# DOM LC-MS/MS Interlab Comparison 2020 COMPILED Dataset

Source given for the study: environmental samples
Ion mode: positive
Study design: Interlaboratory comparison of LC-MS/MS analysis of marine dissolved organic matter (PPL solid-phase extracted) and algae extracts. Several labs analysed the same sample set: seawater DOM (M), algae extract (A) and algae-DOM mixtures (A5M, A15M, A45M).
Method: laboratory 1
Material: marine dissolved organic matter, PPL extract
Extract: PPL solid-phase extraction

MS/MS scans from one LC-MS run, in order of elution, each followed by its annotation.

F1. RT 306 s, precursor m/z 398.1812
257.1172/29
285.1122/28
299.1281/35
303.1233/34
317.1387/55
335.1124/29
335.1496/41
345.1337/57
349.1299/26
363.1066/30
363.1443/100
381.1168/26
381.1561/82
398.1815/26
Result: Likely formula C19H24O8 ([M+NH4]+, ion C19H28NO8+). (p = 0.96).
Annotated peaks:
257.1172: C16H17O3+
285.1122: C17H17O4+
299.1281: C18H19O4+ (CH9NO4 lost)
303.1233: C17H19O5+ (C2H9NO3 lost)
317.1387: C18H21O5+ (CH7NO3 lost)
335.1124: C17H19O7+ (C2H9NO lost)
335.1496: C18H23O6+ (CH5NO2 lost)
345.1337: C19H21O6+ (2 H2O + NH3 lost)
363.1443: C19H23O7+ (H2O + NH3 lost)
398.1815: C19H28NO8+ precursor

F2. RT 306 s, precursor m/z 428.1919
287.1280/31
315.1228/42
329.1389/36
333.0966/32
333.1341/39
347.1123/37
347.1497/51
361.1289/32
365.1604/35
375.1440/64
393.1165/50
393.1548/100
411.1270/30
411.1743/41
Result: Composition C20H30NO9+; not identified further. (p = 1.00).
Annotated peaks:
287.1280: C17H19O4+
315.1228: C18H19O5+
329.1389: C19H21O5+ (CH9NO4 lost)
333.0966: C17H17O7+ (C3H13NO2 lost)
333.1341: C18H21O6+ (C2H9NO3 lost)
347.1123: C18H19O7+ (C2H11NO2 lost)
347.1497: C19H23O6+ (CH7NO3 lost)
361.1289: C19H21O7+ (CH9NO2 lost)
365.1604: C19H25O7+ (CH5NO2 lost)
375.1440: C20H23O7+ (2 H2O + NH3 lost)
393.1548: C20H25O8+ (H2O + NH3 lost)

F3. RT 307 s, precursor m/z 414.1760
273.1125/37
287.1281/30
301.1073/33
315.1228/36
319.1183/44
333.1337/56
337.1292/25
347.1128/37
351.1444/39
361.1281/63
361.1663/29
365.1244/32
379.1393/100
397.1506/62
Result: Likely formula C19H24O9 ([M+NH4]+, ion C19H28NO9+). (p = 0.97).
Annotated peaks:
273.1125: C16H17O4+
287.1281: C17H19O4+
301.1073: C17H17O5+
315.1228: C18H19O5+ (CH9NO4 lost)
319.1183: C17H19O6+ (C2H9NO3 lost)
333.1337: C18H21O6+ (CH7NO3 lost)
337.1292: C17H21O7+ (C2H7NO2 lost)
347.1128: C18H19O7+ (CH9NO2 lost)
351.1444: C18H23O7+ (CH5NO2 lost)
361.1281: C19H21O7+ (2 H2O + NH3 lost)
365.1244: C18H21O8+ (CH7NO lost)
379.1393: C19H23O8+ (H2O + NH3 lost)
397.1506: C19H25O9+ (NH3 lost)

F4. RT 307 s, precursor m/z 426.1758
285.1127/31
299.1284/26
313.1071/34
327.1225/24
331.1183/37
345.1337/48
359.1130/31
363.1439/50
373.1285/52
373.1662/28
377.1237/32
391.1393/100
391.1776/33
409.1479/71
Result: Likely formula C20H24O9 ([M+NH4]+, ion C20H28NO9+). (p = 0.98).
Annotated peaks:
285.1127: C17H17O4+
299.1284: C18H19O4+
313.1071: C18H17O5+
327.1225: C19H19O5+ (CH9NO4 lost)
331.1183: C18H19O6+ (C2H9NO3 lost)
345.1337: C19H21O6+ (CH7NO3 lost)
359.1130: C19H19O7+ (CH9NO2 lost)
363.1439: C19H23O7+ (CH5NO2 lost)
373.1285: C20H21O7+ (2 H2O + NH3 lost)
377.1237: C19H21O8+ (CH7NO lost)
391.1393: C20H23O8+ (H2O + NH3 lost)

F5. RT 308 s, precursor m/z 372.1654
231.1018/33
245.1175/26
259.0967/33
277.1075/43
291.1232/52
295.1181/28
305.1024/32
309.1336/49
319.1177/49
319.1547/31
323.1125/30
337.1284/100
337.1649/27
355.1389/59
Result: Likely formula C17H22O8 ([M+NH4]+, ion C17H26NO8+). (p = 0.95).
Annotated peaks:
231.1018: C14H15O3+
245.1175: C15H17O3+
259.0967: C15H15O4+
277.1075: C15H17O5+ (C2H9NO3 lost)
291.1232: C16H19O5+ (CH7NO3 lost)
295.1181: C15H19O6+ (C2H7NO2 lost)
305.1024: C16H17O6+ (CH9NO2 lost)
309.1336: C16H21O6+ (CH5NO2 lost)
319.1177: C17H19O6+ (2 H2O + NH3 lost)
323.1125: C16H19O7+ (CH7NO lost)
337.1284: C17H21O7+ (H2O + NH3 lost)
355.1389: C17H23O8+ (NH3 lost)

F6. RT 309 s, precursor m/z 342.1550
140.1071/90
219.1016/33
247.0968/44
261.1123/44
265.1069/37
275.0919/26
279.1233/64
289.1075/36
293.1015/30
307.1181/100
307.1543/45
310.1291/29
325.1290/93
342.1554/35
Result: Composition C16H24NO7+; not identified further. (p = 1.00).
Annotated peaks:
219.1016: C13H15O3+
247.0968: C14H15O4+ (C2H9NO3 lost)
261.1123: C15H17O4+ (CH7NO3 lost)
265.1069: C14H17O5+ (C2H7NO2 lost)
275.0919: C15H15O5+ (CH9NO2 lost)
279.1233: C15H19O5+ (CH5NO2 lost)
289.1075: C16H17O5+ (2 H2O + NH3 lost)
293.1015: C15H17O6+ (CH7NO lost)
307.1181: C16H19O6+ (H2O + NH3 lost)
310.1291: C15H20NO6+ (CH4O lost)
325.1290: C16H21O7+ (NH3 lost)
342.1554: C16H24NO7+ precursor

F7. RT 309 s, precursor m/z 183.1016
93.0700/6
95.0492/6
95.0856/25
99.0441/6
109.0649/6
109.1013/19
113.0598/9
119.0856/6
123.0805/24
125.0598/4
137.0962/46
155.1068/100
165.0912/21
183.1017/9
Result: Composition C10H15O3+; not identified further. (p = 1.00).
Annotated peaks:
93.0700: C7H9+ (C3H6O3 lost)
95.0492: C6H7O+ (C4H8O2 lost)
95.0856: C7H11+ (C3H4O3 lost)
99.0441: C5H7O2+ (C5H8O lost)
109.0649: C7H9O+ (C3H6O2 lost)
109.1013: C8H13+ (C2H2O3 lost)
113.0598: C6H9O2+ (C4H6O lost)
119.0856: C9H11+ (CH2O2 + H2O lost)
123.0805: C8H11O+ (C2H4O2 lost)
125.0598: C7H9O2+ (C3H6O lost)
137.0962: C9H13O+ (CH2O2 lost)
155.1068: C9H15O2+ (CO lost)
165.0912: C10H13O2+ (H2O lost)
183.1017: C10H15O3+ precursor

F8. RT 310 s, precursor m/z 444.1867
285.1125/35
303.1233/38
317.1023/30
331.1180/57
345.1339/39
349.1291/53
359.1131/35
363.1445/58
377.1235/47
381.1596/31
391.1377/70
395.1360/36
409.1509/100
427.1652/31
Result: Likely formula C20H26O10 ([M+NH4]+, ion C20H30NO10+). (p = 0.98).
Annotated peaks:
285.1125: C17H17O4+
303.1233: C17H19O5+
317.1023: C17H17O6+
331.1180: C18H19O6+
345.1339: C19H21O6+ (CH9NO4 lost)
349.1291: C18H21O7+ (C2H9NO3 lost)
359.1131: C19H19O7+ (CH11NO3 lost)
363.1445: C19H23O7+ (CH7NO3 lost)
377.1235: C19H21O8+ (CH9NO2 lost)
409.1509: C20H25O9+ (H2O + NH3 lost)

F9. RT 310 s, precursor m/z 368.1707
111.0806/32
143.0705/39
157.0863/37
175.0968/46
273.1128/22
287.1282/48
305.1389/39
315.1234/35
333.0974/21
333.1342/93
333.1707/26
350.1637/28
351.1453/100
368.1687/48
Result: Likely formula C18H22O7 ([M+NH4]+, ion C18H26NO7+). (p = 0.99).
Annotated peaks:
111.0806: C7H11O+
143.0705: C7H11O3+
157.0863: C8H13O3+
175.0968: C8H15O4+
273.1128: C16H17O4+ (C2H9NO3 lost)
287.1282: C17H19O4+ (CH7NO3 lost)
305.1389: C17H21O5+ (CH5NO2 lost)
315.1234: C18H19O5+ (2 H2O + NH3 lost)
333.1342: C18H21O6+ (H2O + NH3 lost)
351.1453: C18H23O7+ (NH3 lost)
368.1687: C18H26NO7+ precursor

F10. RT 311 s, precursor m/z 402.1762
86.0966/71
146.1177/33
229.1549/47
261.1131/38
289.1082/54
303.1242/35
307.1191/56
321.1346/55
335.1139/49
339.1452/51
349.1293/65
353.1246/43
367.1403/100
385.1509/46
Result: Composition C18H28NO9+; not identified further. (p = 1.00).
Annotated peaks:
261.1131: C15H17O4+
289.1082: C16H17O5+
321.1346: C17H21O6+ (CH7NO3 lost)
335.1139: C17H19O7+ (CH9NO2 lost)
339.1452: C17H23O7+ (CH5NO2 lost)
349.1293: C18H21O7+ (2 H2O + NH3 lost)
353.1246: C17H21O8+ (CH7NO lost)
367.1403: C18H23O8+ (H2O + NH3 lost)
385.1509: C18H25O9+ (NH3 lost)

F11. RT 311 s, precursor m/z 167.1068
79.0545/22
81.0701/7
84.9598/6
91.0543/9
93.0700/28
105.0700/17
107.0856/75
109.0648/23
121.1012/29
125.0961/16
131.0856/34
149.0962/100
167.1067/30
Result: Composition C10H15O2+; not identified further. Possibly formed in the source. (p = 1.00).
Annotated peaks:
79.0545: C6H7+ (C4H8O2 lost)
81.0701: C6H9+ (C4H6O2 lost)
91.0543: C7H7+ (C3H8O2 lost)
93.0700: C7H9+ (C3H6O2 lost)
105.0700: C8H9+ (C2H6O2 lost)
107.0856: C8H11+ (C2H4O2 lost)
109.0648: C7H9O+ (C3H6O lost)
121.1012: C9H13+ (CH2O2 lost)
125.0961: C8H13O+ (C2H2O lost)
131.0856: C10H11+ (2 H2O lost)
149.0962: C10H13O+ (H2O lost)
167.1067: C10H15O2+ precursor

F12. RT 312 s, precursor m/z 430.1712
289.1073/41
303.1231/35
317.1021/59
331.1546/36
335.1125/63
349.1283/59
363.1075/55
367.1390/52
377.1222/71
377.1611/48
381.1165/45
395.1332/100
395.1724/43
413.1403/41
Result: Likely formula C19H24O10 ([M+NH4]+, ion C19H28NO10+). (p = 0.98).
Annotated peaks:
289.1073: C16H17O5+
303.1231: C17H19O5+
317.1021: C17H17O6+
335.1125: C17H19O7+ (C2H9NO3 lost)
349.1283: C18H21O7+ (CH7NO3 lost)
363.1075: C18H19O8+ (CH9NO2 lost)
367.1390: C18H23O8+ (CH5NO2 lost)
395.1332: C19H23O9+ (H2O + NH3 lost)
